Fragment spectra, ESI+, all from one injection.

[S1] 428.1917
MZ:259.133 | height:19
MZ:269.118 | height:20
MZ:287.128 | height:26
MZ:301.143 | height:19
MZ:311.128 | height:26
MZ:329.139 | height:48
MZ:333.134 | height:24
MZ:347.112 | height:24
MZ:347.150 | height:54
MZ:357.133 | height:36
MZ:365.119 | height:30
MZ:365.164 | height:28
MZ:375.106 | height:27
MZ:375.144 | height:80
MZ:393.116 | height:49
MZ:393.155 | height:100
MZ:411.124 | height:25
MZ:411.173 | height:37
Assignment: C20H30NO9+; most likely C20H26O9 as [M+NH4]+. No structure assigned. RT = 239 s.
Peak formulas, by exact mass: 393.155 C20H25O8+ (H2O + NH3 lost); 375.144 C20H23O7+ (2 H2O + NH3 lost); 357.133 C20H21O6+ (H9NO3 lost); 347.150 C19H23O6+ (CH7NO3 lost); 347.112 C18H19O7+ (C2H11NO2 lost); 333.134 C18H21O6+ (C2H9NO3 lost); 329.139 C19H21O5+ (CH9NO4 lost); 311.128 C19H19O4+ (CH11NO5 lost); 301.143 C18H21O4+ (C2H9NO5 lost); 287.128 C17H19O4+ (C3H11NO5 lost); 269.118 C17H17O3+ (C3H13NO6 lost); 259.133 C16H19O3+ (C4H11NO6 lost)

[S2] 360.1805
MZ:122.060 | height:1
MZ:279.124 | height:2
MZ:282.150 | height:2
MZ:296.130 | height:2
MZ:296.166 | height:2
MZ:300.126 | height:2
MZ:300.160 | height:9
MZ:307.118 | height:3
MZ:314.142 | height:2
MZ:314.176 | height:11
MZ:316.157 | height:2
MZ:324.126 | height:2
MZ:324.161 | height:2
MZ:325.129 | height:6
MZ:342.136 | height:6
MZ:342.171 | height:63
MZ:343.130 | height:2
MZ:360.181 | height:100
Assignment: The ion is C20H26NO5+. RT = 239 s.
Peak formulas, by exact mass: 360.181 C20H26NO5+ precursor; 342.171 C20H24NO4+ (H2O lost); 314.176 C19H24NO3+ (CH2O2 lost); 300.160 C18H22NO3+ (C2H4O2 lost)

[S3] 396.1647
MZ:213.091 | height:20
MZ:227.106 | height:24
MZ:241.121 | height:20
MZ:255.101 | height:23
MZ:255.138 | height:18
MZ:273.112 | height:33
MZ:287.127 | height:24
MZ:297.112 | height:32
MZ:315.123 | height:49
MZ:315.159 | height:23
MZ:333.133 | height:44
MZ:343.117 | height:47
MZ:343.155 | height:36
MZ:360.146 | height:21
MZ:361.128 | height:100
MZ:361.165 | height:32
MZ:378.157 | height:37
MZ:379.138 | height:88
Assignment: The ion is C19H26NO8+. RT = 240 s.
Peak formulas, by exact mass: 361.128 C19H21O7+ (H2O + NH3 lost); 360.146 C19H22NO6+ (2 H2O lost); 343.117 C19H19O6+ (2 H2O + NH3 lost); 333.133 C18H21O6+ (CH5NO2 lost); 315.123 C18H19O5+ (CH7NO3 lost); 297.112 C18H17O4+ (CH9NO4 lost); 273.112 C16H17O4+ (C3H9NO4 lost); 255.138 C17H19O2+ (C2H7NO6 lost); 255.101 C16H15O3+ (C3H11NO5 lost); 227.106 C15H15O2+ (C4H11NO6 lost); 213.091 C14H13O2+ (C5H13NO6 lost)

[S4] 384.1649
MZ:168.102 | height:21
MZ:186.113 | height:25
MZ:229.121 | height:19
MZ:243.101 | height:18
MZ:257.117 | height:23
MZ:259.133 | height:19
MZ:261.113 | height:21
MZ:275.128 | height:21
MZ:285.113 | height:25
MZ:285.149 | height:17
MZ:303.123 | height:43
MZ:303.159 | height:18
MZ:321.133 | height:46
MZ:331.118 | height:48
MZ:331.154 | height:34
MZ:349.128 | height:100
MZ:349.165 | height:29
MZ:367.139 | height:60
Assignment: The ion is C18H26NO8+. RT = 242 s.
Peak formulas, by exact mass: 367.139 C18H23O8+ (NH3 lost); 349.128 C18H21O7+ (H2O + NH3 lost); 331.118 C18H19O6+ (2 H2O + NH3 lost); 321.133 C17H21O6+ (CH5NO2 lost); 303.123 C17H19O5+ (CH7NO3 lost); 285.113 C17H17O4+ (CH9NO4 lost); 275.128 C16H19O4+ (C2H7NO4 lost); 261.113 C15H17O4+ (C3H9NO4 lost); 259.133 C16H19O3+ (C2H7NO5 lost); 257.117 C16H17O3+ (C2H9NO5 lost); 186.113 C9H16NO3+ (C9H10O5 lost); 168.102 C9H14NO2+

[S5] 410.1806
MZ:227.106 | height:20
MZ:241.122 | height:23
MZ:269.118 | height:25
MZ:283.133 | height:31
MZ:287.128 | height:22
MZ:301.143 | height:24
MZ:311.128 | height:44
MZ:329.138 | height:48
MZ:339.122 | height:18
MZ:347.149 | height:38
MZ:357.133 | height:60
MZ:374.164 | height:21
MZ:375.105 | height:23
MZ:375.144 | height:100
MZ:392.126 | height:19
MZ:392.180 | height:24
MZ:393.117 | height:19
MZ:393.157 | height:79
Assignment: C20H28NO8+; most likely C20H24O8 as [M+NH4]+. No structure assigned. RT = 243 s.
Peak formulas, by exact mass: 375.144 C20H23O7+ (H2O + NH3 lost); 357.133 C20H21O6+ (2 H2O + NH3 lost); 347.149 C19H23O6+ (CH5NO2 lost); 329.138 C19H21O5+ (CH7NO3 lost); 311.128 C19H19O4+ (CH9NO4 lost); 301.143 C18H21O4+ (C2H7NO4 lost); 287.128 C17H19O4+ (C3H9NO4 lost); 283.133 C18H19O3+ (C2H9NO5 lost); 269.118 C17H17O3+ (C3H11NO5 lost); 241.122 C16H17O2+ (C4H11NO6 lost); 227.106 C15H15O2+ (C5H13NO6 lost)

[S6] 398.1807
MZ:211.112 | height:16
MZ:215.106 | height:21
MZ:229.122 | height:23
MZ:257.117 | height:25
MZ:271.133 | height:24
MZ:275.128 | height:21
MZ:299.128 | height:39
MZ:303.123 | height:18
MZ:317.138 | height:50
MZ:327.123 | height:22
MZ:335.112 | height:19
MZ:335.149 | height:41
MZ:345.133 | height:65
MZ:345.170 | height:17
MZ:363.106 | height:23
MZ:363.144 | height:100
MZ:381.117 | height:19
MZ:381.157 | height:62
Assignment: C19H28NO8+; most likely C19H24O8 as [M+NH4]+. No structure assigned. RT = 246 s.
Peak formulas, by exact mass: 363.144 C19H23O7+ (H2O + NH3 lost); 345.133 C19H21O6+ (2 H2O + NH3 lost); 335.149 C18H23O6+ (CH5NO2 lost); 335.112 C17H19O7+ (C2H9NO lost); 327.123 C19H19O5+ (H9NO3 lost); 317.138 C18H21O5+ (CH7NO3 lost); 303.123 C17H19O5+ (C2H9NO3 lost); 299.128 C18H19O4+ (CH9NO4 lost); 275.128 C16H19O4+ (C3H9NO4 lost); 271.133 C17H19O3+ (C2H9NO5 lost); 257.117 C16H17O3+ (C3H11NO5 lost); 229.122 C15H17O2+ (C4H11NO6 lost); 215.106 C14H15O2+ (C5H13NO6 lost); 211.112 C15H15O+ (C4H13NO7 lost)

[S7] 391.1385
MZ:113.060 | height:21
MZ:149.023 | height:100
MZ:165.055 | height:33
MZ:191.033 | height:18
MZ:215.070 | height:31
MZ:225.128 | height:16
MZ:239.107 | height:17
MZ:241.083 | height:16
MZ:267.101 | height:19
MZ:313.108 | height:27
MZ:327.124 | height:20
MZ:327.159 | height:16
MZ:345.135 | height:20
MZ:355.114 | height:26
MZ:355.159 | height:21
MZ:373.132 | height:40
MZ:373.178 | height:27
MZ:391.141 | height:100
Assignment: The ion is C20H23O8+. RT = 248 s.
Peak formulas, by exact mass: 391.141 C20H23O8+ precursor; 327.124 C19H19O5+ (CH2O2 + H2O lost); 313.108 C18H17O5+ (C2H6O3 lost); 267.101 C17H15O3+ (C3H8O5 lost); 239.107 C16H15O2+ (C4H8O6 lost); 225.128 C16H17O+ (C4H6O7 lost); 215.070 C13H11O3+ (C7H12O5 lost); 165.055 C9H9O3+; 149.023 C8H5O3+; 113.060 C6H9O2+
Structure candidates, most likely first: Eurycomanone, C=C1C(O)C2(O)OCC34C(CC5C(C)=CC(=O)C(O)C5(C)C23)OC(=O)C(O)C14O as [M+H-H2O]+, p=10%; Cordyanhydride A, CCC=CC1=C(CC(CC)CC2=C(CCC(=O)O)C(=O)OC2=O)C(=O)OC1=O as [M+H]+, p=4%; none of these, p=86%

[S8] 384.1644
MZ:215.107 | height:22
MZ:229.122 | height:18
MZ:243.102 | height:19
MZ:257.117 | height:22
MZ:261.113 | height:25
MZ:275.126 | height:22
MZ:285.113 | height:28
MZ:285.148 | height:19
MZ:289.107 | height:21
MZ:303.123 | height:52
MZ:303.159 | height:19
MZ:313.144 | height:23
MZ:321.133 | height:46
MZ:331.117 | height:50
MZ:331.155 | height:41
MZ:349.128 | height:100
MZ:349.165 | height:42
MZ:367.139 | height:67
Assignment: C18H26NO8+; most likely C18H22O8 as [M+NH4]+. No structure assigned. RT = 248 s.
Peak formulas, by exact mass: 367.139 C18H23O8+ (NH3 lost); 349.128 C18H21O7+ (H2O + NH3 lost); 331.117 C18H19O6+ (2 H2O + NH3 lost); 321.133 C17H21O6+ (CH5NO2 lost); 303.123 C17H19O5+ (CH7NO3 lost); 289.107 C16H17O5+ (C2H9NO3 lost); 285.113 C17H17O4+ (CH9NO4 lost); 261.113 C15H17O4+ (C3H9NO4 lost); 257.117 C16H17O3+ (C2H9NO5 lost); 243.102 C15H15O3+ (C3H11NO5 lost); 229.122 C15H17O2+ (C3H9NO6 lost); 215.107 C14H15O2+ (C4H11NO6 lost)

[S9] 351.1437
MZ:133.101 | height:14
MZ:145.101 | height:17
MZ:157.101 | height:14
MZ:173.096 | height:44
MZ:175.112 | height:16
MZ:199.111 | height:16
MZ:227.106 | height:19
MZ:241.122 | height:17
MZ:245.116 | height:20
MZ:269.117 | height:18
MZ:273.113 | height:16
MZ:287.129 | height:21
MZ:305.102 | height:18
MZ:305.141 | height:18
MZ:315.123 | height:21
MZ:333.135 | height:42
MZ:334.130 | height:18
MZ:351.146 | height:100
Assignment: C18H23O7+; most likely C18H22O7 as [M+H]+. No structure assigned. RT = 249 s.
Peak formulas, by exact mass: 351.146 C18H23O7+ precursor; 315.123 C18H19O5+ (2 H2O lost); 305.102 C16H17O6+ (C2H6O lost); 287.129 C17H19O4+ (CH2O2 + H2O lost); 273.113 C16H17O4+ (C2H6O3 lost); 269.117 C17H17O3+ (CH6O4 lost); 241.122 C16H17O2+ (C2H6O5 lost); 227.106 C15H15O2+ (C3H8O5 lost); 199.111 C14H15O+ (C4H8O6 lost); 175.112 C12H15O+ (C6H8O6 lost); 173.096 C12H13O+ (C6H10O6 lost); 157.101 C12H13+ (C6H10O7 lost); 145.101 C11H13+; 133.101 C10H13+
Structure candidates for C18H22O7 [M+H]+, most likely first: CC(C)c1oc(=O)cc2c1C(O)C1OC(=O)C3CC(O)C(O)C2(C)C31, p=7%; CCc1oc(=O)cc2c1CC1OC(=O)C3(C)C(O)C(O)C(O)C2(C)C13, p=5%; CC1C(=O)OC2CC34C5CC(C(C)(C)C)C3C(=O)OC4(C(=O)O5)C21O, p=3%; none of these, p=85%

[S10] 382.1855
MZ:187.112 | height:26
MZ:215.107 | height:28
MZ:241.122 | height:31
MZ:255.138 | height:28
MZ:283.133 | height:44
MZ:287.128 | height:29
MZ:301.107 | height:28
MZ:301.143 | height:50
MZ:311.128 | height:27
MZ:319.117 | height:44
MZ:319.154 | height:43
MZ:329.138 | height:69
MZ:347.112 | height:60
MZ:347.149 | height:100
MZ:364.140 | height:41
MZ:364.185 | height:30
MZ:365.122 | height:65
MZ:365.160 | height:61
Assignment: C19H28NO7+; most likely C19H24O7 as [M+NH4]+. No structure assigned. RT = 249 s.
Peak formulas, by exact mass: 365.160 C19H25O7+ (NH3 lost); 347.149 C19H23O6+ (H2O + NH3 lost); 329.138 C19H21O5+ (2 H2O + NH3 lost); 319.154 C18H23O5+ (CH5NO2 lost); 319.117 C17H19O6+ (C2H9NO lost); 311.128 C19H19O4+ (H9NO3 lost); 301.143 C18H21O4+ (CH7NO3 lost); 301.107 C17H17O5+ (C2H11NO2 lost); 287.128 C17H19O4+ (C2H9NO3 lost); 283.133 C18H19O3+ (CH9NO4 lost); 255.138 C17H19O2+ (C2H9NO5 lost); 241.122 C16H17O2+ (C3H11NO5 lost); 215.107 C14H15O2+ (C5H13NO5 lost); 187.112 C13H15O+ (C6H13NO6 lost)

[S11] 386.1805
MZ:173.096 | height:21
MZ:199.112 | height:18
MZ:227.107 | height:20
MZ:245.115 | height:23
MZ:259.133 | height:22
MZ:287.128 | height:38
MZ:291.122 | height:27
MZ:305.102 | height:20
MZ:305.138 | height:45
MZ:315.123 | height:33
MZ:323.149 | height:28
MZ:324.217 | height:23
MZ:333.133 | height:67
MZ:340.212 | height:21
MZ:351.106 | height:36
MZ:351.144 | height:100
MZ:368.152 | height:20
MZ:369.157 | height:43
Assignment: C18H28NO8+; most likely C18H24O8 as [M+NH4]+. No structure assigned. RT = 250 s.
Peak formulas, by exact mass: 351.144 C18H23O7+ (H2O + NH3 lost); 333.133 C18H21O6+ (2 H2O + NH3 lost); 323.149 C17H23O6+ (CH5NO2 lost); 315.123 C18H19O5+ (H9NO3 lost); 305.138 C17H21O5+ (CH7NO3 lost); 305.102 C16H17O6+ (C2H11NO2 lost); 287.128 C17H19O4+ (CH9NO4 lost); 259.133 C16H19O3+ (C2H9NO5 lost); 227.107 C15H15O2+ (C3H13NO6 lost); 199.112 C14H15O+ (C4H13NO7 lost); 173.096 C12H13O+

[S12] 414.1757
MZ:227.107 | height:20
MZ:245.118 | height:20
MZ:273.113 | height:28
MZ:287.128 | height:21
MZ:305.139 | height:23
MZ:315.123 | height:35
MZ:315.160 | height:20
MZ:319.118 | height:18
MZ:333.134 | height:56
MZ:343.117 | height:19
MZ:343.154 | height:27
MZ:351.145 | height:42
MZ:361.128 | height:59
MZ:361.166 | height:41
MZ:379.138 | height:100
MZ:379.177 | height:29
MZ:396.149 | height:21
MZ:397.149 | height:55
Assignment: C19H28NO9+; most likely C19H24O9 as [M+NH4]+. No structure assigned. RT = 251 s.
Peak formulas, by exact mass: 379.138 C19H23O8+ (H2O + NH3 lost); 361.128 C19H21O7+ (2 H2O + NH3 lost); 351.145 C18H23O7+ (CH5NO2 lost); 333.134 C18H21O6+ (CH7NO3 lost); 319.118 C17H19O6+ (C2H9NO3 lost); 315.123 C18H19O5+ (CH9NO4 lost); 305.139 C17H21O5+ (C2H7NO4 lost); 287.128 C17H19O4+ (C2H9NO5 lost); 273.113 C16H17O4+ (C3H11NO5 lost); 245.118 C15H17O3+ (C4H11NO6 lost); 227.107 C15H15O2+ (C4H13NO7 lost)

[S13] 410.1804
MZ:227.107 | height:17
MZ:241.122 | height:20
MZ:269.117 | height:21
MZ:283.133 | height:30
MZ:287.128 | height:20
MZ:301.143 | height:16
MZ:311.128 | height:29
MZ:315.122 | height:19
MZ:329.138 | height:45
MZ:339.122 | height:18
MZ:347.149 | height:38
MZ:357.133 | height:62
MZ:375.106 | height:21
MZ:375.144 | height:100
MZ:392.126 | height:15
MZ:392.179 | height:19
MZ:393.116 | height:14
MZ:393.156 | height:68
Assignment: C20H28NO8+; most likely C20H24O8 as [M+NH4]+. No structure assigned. RT = 251 s.
Peak formulas, by exact mass: 393.156 C20H25O8+ (NH3 lost); 375.144 C20H23O7+ (H2O + NH3 lost); 357.133 C20H21O6+ (2 H2O + NH3 lost); 347.149 C19H23O6+ (CH5NO2 lost); 339.122 C20H19O5+ (H9NO3 lost); 329.138 C19H21O5+ (CH7NO3 lost); 315.122 C18H19O5+ (C2H9NO3 lost); 311.128 C19H19O4+ (CH9NO4 lost); 301.143 C18H21O4+ (C2H7NO4 lost); 287.128 C17H19O4+ (C3H9NO4 lost); 283.133 C18H19O3+ (C2H9NO5 lost); 269.117 C17H17O3+ (C3H11NO5 lost); 241.122 C16H17O2+ (C4H11NO6 lost); 227.107 C15H15O2+ (C5H13NO6 lost)

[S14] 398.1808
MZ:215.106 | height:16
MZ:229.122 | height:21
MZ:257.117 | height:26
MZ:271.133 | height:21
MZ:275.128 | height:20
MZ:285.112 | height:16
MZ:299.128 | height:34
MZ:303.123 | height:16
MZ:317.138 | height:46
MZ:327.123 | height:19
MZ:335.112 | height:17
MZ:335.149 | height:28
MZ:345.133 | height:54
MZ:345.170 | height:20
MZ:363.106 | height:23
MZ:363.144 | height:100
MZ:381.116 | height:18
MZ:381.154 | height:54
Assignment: C19H28NO8+; most likely C19H24O8 as [M+NH4]+. No structure assigned. RT = 252 s.
Peak formulas, by exact mass: 381.154 C19H25O8+ (NH3 lost); 363.144 C19H23O7+ (H2O + NH3 lost); 345.133 C19H21O6+ (2 H2O + NH3 lost); 335.149 C18H23O6+ (CH5NO2 lost); 335.112 C17H19O7+ (C2H9NO lost); 327.123 C19H19O5+ (H9NO3 lost); 317.138 C18H21O5+ (CH7NO3 lost); 303.123 C17H19O5+ (C2H9NO3 lost); 299.128 C18H19O4+ (CH9NO4 lost); 285.112 C17H17O4+ (C2H11NO4 lost); 275.128 C16H19O4+ (C3H9NO4 lost); 271.133 C17H19O3+ (C2H9NO5 lost); 229.122 C15H17O2+ (C4H11NO6 lost); 215.106 C14H15O2+ (C5H13NO6 lost)

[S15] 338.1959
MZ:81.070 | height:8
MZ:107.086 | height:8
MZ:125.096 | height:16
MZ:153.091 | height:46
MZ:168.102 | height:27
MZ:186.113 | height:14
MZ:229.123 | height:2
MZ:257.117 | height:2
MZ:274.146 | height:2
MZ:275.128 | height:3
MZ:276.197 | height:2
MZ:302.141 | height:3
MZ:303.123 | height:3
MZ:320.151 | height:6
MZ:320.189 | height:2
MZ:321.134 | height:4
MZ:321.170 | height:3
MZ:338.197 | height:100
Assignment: C18H28NO5+; most likely C18H27NO5 as [M+H]+. No structure assigned. RT = 255 s.
Peak formulas, by exact mass: 338.197 C18H28NO5+ precursor; 321.170 C18H25O5+ (NH3 lost); 276.197 C17H26NO2+ (CH2O3 lost); 275.128 C16H19O4+ (C2H9NO lost); 257.117 C16H17O3+ (C2H11NO2 lost); 229.123 C15H17O2+ (C3H11NO3 lost); 186.113 C9H16NO3+ (C9H12O2 lost); 168.102 C9H14NO2+ (C9H14O3 lost); 153.091 C9H13O2+ (C9H15NO3 lost); 125.096 C8H13O+; 107.086 C8H11+; 81.070 C6H9+

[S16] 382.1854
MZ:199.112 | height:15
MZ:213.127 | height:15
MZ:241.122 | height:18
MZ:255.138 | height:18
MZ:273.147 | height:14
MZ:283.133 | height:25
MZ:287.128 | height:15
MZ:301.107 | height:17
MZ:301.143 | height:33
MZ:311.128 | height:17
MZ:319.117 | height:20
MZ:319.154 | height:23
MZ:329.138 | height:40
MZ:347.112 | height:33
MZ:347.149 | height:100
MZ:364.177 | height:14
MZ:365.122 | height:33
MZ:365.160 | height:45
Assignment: The ion is C19H28NO7+. RT = 256 s.
Peak formulas, by exact mass: 365.160 C19H25O7+ (NH3 lost); 347.149 C19H23O6+ (H2O + NH3 lost); 329.138 C19H21O5+ (2 H2O + NH3 lost); 319.154 C18H23O5+ (CH5NO2 lost); 319.117 C17H19O6+ (C2H9NO lost); 311.128 C19H19O4+ (H9NO3 lost); 301.143 C18H21O4+ (CH7NO3 lost); 301.107 C17H17O5+ (C2H11NO2 lost); 287.128 C17H19O4+ (C2H9NO3 lost); 283.133 C18H19O3+ (CH9NO4 lost); 255.138 C17H19O2+ (C2H9NO5 lost); 241.122 C16H17O2+ (C3H11NO5 lost); 213.127 C15H17O+ (C4H11NO6 lost); 199.112 C14H15O+ (C5H13NO6 lost)

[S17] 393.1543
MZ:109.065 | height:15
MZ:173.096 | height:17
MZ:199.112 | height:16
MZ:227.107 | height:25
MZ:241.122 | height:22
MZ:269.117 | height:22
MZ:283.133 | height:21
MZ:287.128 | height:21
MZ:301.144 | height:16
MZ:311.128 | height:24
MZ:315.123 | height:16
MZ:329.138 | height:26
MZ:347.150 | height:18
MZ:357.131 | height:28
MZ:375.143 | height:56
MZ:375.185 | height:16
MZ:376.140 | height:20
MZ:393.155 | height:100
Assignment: C20H25O8+; most likely C20H24O8 as [M+H]+. No structure assigned. RT = 257 s.
Peak formulas, by exact mass: 393.155 C20H25O8+ precursor; 375.143 C20H23O7+ (H2O lost); 347.150 C19H23O6+ (CH2O2 lost); 329.138 C19H21O5+ (CH2O2 + H2O lost); 315.123 C18H19O5+ (C2H6O3 lost); 311.128 C19H19O4+ (CH6O4 lost); 301.144 C18H21O4+ (C2H4O4 lost); 287.128 C17H19O4+ (C3H6O4 lost); 283.133 C18H19O3+ (C2H6O5 lost); 269.117 C17H17O3+ (C3H8O5 lost); 241.122 C16H17O2+ (C4H8O6 lost); 227.107 C15H15O2+ (C5H10O6 lost); 199.112 C14H15O+ (C6H10O7 lost); 173.096 C12H13O+; 109.065 C7H9O+

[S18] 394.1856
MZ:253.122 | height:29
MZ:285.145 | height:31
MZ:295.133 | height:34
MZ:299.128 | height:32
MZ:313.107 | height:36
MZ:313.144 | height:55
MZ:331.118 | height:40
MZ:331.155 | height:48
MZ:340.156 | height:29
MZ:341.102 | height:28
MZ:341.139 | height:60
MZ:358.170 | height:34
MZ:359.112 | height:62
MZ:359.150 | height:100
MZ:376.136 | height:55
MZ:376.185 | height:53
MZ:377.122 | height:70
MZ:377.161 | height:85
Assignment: C20H28NO7+; most likely C20H24O7 as [M+NH4]+. No structure assigned. RT = 258 s.
Peak formulas, by exact mass: 377.161 C20H25O7+ (NH3 lost); 359.150 C20H23O6+ (H2O + NH3 lost); 341.139 C20H21O5+ (2 H2O + NH3 lost); 331.155 C19H23O5+ (CH5NO2 lost); 331.118 C18H19O6+ (C2H9NO lost); 313.144 C19H21O4+ (CH7NO3 lost); 313.107 C18H17O5+ (C2H11NO2 lost); 299.128 C18H19O4+ (C2H9NO3 lost); 295.133 C19H19O3+ (CH9NO4 lost); 253.122 C17H17O2+ (C3H11NO5 lost)

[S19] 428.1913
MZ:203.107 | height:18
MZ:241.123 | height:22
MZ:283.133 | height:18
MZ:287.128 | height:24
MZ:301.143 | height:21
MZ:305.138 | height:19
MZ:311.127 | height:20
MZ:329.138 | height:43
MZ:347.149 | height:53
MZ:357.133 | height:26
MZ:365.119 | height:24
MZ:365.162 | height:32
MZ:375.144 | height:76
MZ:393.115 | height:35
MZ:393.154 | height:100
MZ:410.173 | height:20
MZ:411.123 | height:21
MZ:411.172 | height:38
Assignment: C20H30NO9+; most likely C20H26O9 as [M+NH4]+. No structure assigned. RT = 258 s.
Peak formulas, by exact mass: 393.154 C20H25O8+ (H2O + NH3 lost); 375.144 C20H23O7+ (2 H2O + NH3 lost); 347.149 C19H23O6+ (CH7NO3 lost); 329.138 C19H21O5+ (CH9NO4 lost); 305.138 C17H21O5+ (C3H9NO4 lost); 301.143 C18H21O4+ (C2H9NO5 lost); 287.128 C17H19O4+ (C3H11NO5 lost); 283.133 C18H19O3+ (C2H11NO6 lost); 203.107 C13H15O2+

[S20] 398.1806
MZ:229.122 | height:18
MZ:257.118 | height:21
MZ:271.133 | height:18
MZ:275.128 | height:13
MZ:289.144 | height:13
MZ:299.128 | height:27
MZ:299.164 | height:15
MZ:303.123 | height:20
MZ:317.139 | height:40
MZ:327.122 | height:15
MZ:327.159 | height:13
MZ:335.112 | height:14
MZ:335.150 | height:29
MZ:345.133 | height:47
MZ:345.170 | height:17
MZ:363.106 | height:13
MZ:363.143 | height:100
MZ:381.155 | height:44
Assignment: C19H28NO8+; most likely C19H24O8 as [M+NH4]+. No structure assigned. RT = 260 s.
Peak formulas, by exact mass: 381.155 C19H25O8+ (NH3 lost); 363.143 C19H23O7+ (H2O + NH3 lost); 345.133 C19H21O6+ (2 H2O + NH3 lost); 335.150 C18H23O6+ (CH5NO2 lost); 327.122 C19H19O5+ (H9NO3 lost); 317.139 C18H21O5+ (CH7NO3 lost); 303.123 C17H19O5+ (C2H9NO3 lost); 299.128 C18H19O4+ (CH9NO4 lost); 289.144 C17H21O4+ (C2H7NO4 lost); 275.128 C16H19O4+ (C3H9NO4 lost); 271.133 C17H19O3+ (C2H9NO5 lost); 257.118 C16H17O3+ (C3H11NO5 lost); 229.122 C15H17O2+ (C4H11NO6 lost)

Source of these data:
Source given for the study: environmental samples
Acquired on: Q Exactive
Preparation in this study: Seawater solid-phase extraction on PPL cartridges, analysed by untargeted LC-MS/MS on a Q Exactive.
Material: coastal sea water DOM
Extract: PPL solid-phase extraction
Title: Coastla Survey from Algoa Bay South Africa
